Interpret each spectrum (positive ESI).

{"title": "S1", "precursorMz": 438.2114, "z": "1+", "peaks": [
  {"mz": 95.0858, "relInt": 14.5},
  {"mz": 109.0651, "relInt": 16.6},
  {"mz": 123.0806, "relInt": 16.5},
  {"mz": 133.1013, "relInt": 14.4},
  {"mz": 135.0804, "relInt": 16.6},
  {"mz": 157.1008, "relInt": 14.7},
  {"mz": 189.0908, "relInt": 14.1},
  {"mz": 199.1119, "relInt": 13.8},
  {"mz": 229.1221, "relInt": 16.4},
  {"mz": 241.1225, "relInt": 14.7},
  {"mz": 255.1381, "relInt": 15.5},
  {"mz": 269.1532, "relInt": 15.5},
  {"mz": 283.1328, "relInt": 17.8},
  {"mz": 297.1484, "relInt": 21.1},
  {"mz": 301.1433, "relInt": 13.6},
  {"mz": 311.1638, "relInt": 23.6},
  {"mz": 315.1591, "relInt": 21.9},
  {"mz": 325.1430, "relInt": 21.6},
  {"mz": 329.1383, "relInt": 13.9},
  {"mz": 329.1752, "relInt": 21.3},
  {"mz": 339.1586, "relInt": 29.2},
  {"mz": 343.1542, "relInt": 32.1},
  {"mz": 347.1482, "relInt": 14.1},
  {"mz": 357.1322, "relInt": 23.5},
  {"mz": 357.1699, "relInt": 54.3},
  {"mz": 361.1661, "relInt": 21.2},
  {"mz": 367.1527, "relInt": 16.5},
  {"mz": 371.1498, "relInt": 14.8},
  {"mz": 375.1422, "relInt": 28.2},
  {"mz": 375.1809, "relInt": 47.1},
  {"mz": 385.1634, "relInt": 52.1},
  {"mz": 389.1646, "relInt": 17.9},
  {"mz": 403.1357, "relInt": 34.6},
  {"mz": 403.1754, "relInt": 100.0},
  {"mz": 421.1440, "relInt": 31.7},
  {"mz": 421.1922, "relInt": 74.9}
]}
Likely formula C22H28O8 ([M+NH4]+, ion C22H32NO8+). Eluted at 6.1 min.
Peak formulas, by exact mass: m/z 403.1754 C22H27O7+; m/z 375.1809 C21H27O6+; m/z 371.1498 C21H23O6+; m/z 357.1699 C21H25O5+; m/z 347.1482 C19H23O6+; m/z 343.1542 C20H23O5+; m/z 339.1586 C21H23O4+; m/z 329.1752 C20H25O4+; m/z 329.1383 C19H21O5+; m/z 325.1430 C20H21O4+; m/z 315.1591 C19H23O4+; m/z 311.1638 C20H23O3+; m/z 301.1433 C18H21O4+; m/z 297.1484 C19H21O3+; m/z 269.1532 C18H21O2+; m/z 255.1381 C17H19O2+; m/z 241.1225 C16H17O2+; m/z 229.1221 C15H17O2+; m/z 199.1119 C14H15O+; m/z 189.0908 C12H13O2+; m/z 157.1008 C12H13+; m/z 109.0651 C7H9O+; m/z 95.0858 C7H11+

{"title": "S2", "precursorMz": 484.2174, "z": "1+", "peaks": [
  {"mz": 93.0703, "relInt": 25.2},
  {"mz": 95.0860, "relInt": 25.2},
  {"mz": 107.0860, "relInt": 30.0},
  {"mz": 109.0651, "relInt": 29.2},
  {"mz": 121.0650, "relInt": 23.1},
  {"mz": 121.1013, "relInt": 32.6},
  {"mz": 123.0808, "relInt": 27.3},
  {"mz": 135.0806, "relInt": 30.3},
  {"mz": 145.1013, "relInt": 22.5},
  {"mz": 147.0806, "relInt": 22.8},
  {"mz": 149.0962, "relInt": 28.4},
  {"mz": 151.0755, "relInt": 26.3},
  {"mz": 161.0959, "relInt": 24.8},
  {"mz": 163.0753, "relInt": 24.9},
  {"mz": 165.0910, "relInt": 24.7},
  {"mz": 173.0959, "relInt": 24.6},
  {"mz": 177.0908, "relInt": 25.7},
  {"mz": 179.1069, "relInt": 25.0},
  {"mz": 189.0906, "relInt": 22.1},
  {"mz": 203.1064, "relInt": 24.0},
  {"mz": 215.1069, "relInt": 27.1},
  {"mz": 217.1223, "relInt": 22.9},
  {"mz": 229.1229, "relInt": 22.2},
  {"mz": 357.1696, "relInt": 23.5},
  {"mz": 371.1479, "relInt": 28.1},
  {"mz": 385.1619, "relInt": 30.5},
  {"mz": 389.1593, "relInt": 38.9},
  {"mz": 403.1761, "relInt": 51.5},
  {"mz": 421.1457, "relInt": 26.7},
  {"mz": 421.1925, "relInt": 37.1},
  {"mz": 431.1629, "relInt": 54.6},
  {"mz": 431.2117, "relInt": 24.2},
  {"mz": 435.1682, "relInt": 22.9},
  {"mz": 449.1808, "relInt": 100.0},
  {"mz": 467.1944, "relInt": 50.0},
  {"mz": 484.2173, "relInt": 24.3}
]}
Likely formula C23H30O10 ([M+NH4]+, ion C23H34NO10+). Eluted at 6.1 min.
Peak formulas, by exact mass: m/z 484.2173 C23H34NO10+ (precursor); m/z 449.1808 C23H29O9+; m/z 403.1761 C22H27O7+; m/z 389.1593 C21H25O7+; m/z 357.1696 C21H25O5+; m/z 229.1229 C15H17O2+; m/z 217.1223 C14H17O2+; m/z 215.1069 C14H15O2+; m/z 203.1064 C13H15O2+; m/z 189.0906 C12H13O2+; m/z 179.1069 C11H15O2+; m/z 177.0908 C11H13O2+; m/z 165.0910 C10H13O2+; m/z 163.0753 C10H11O2+; m/z 151.0755 C9H11O2+; m/z 149.0962 C10H13O+; m/z 147.0806 C10H11O+; m/z 121.0650 C8H9O+; m/z 109.0651 C7H9O+; m/z 107.0860 C8H11+; m/z 95.0860 C7H11+; m/z 93.0703 C7H9+

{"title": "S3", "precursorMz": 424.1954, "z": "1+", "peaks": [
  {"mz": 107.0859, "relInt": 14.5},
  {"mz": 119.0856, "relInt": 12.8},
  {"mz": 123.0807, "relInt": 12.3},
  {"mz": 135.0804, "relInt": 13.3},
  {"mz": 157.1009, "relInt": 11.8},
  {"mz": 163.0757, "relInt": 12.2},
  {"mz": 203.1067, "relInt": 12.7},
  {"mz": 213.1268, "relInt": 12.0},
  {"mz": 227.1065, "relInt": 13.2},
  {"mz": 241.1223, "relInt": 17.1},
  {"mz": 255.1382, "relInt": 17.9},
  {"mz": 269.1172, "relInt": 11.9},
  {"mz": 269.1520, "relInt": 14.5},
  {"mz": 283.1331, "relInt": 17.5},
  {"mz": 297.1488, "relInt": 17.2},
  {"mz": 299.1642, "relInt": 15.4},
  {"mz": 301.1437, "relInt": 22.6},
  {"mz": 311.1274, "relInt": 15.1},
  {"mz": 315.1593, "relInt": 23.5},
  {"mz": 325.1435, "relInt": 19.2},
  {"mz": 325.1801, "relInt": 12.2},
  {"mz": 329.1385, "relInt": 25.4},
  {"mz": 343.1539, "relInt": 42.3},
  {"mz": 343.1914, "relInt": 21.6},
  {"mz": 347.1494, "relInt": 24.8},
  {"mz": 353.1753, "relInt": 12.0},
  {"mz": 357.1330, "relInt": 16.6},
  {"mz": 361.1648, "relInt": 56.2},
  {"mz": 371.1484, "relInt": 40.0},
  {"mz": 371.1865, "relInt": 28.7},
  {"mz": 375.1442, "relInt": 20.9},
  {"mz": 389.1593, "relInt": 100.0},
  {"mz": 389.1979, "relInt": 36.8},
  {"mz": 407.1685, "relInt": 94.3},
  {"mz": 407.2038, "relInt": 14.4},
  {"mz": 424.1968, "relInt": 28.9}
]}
Likely formula C21H26O8 ([M+NH4]+, ion C21H30NO8+). Eluted at 6.1 min.
Peak formulas, by exact mass: m/z 424.1968 C21H30NO8+ (precursor); m/z 389.1593 C21H25O7+; m/z 375.1442 C20H23O7+; m/z 371.1484 C21H23O6+; m/z 361.1648 C20H25O6+; m/z 357.1330 C20H21O6+; m/z 347.1494 C19H23O6+; m/z 343.1539 C20H23O5+; m/z 329.1385 C19H21O5+; m/z 325.1435 C20H21O4+; m/z 315.1593 C19H23O4+; m/z 311.1274 C19H19O4+; m/z 301.1437 C18H21O4+; m/z 299.1642 C19H23O3+; m/z 297.1488 C19H21O3+; m/z 283.1331 C18H19O3+; m/z 255.1382 C17H19O2+; m/z 241.1223 C16H17O2+; m/z 227.1065 C15H15O2+; m/z 213.1268 C15H17O+; m/z 203.1067 C13H15O2+; m/z 163.0757 C10H11O2+; m/z 157.1009 C12H13+; m/z 119.0856 C9H11+; m/z 107.0859 C8H11+

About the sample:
Source given for the study: environmental samples
Acquired on: Q Exactive
Preparation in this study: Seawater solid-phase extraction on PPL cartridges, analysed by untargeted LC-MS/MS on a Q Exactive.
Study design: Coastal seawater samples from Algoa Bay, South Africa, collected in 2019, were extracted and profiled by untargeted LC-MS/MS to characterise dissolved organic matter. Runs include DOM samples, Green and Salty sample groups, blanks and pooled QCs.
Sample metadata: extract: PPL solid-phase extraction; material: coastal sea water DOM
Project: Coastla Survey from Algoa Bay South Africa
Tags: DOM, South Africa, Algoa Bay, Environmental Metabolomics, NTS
